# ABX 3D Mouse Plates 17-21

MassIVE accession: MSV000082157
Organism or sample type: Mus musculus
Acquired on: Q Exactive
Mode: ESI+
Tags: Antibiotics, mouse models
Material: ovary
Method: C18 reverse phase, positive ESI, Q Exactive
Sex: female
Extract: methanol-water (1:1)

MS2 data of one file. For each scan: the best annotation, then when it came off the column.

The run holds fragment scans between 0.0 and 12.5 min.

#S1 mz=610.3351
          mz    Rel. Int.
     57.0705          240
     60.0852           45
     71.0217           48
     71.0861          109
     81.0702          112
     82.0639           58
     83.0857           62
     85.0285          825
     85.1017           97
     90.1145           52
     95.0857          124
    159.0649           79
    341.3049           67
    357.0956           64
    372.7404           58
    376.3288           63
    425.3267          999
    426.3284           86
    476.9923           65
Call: The ion is C28H53NO11P+. Elutes at 7.3 min.

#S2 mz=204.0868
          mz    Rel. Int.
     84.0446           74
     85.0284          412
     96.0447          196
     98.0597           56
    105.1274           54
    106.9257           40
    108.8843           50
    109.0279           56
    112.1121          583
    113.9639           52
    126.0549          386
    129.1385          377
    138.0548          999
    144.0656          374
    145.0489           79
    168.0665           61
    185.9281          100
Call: The ion is C8H14NO5+. Likely class: Organooxygen compounds. Elutes at 0.5 min.

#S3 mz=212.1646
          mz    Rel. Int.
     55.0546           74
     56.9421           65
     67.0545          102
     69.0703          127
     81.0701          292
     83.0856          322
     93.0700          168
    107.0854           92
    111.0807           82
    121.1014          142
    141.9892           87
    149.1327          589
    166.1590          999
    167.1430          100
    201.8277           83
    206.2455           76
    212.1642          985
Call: The ion is C12H22NO2+. Elutes at 4.0 min.

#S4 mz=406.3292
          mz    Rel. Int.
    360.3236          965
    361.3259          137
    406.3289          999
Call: The ion is C23H45NNaO3+. Elutes at 8.4 min.

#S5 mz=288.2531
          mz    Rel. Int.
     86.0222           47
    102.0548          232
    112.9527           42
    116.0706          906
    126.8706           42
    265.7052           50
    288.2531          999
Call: The ion is C16H34NO3+. Elutes at 5.2 min.

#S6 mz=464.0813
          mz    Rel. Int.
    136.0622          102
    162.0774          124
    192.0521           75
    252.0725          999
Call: [M+H]+ of 2-[[9-[(2S,3S,4R,5R)-3,4-dihydroxy-5-(phosphonooxymethyl)oxolan-2-yl]purin-6-yl]amino]butanedioic acid (C14H18N5O11P); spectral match. O=C(O)CC(Nc1ncnc2c1ncn2C1OC(COP(=O)(O)O)C(O)C1O)C(=O)O. Elutes at 0.4 min.
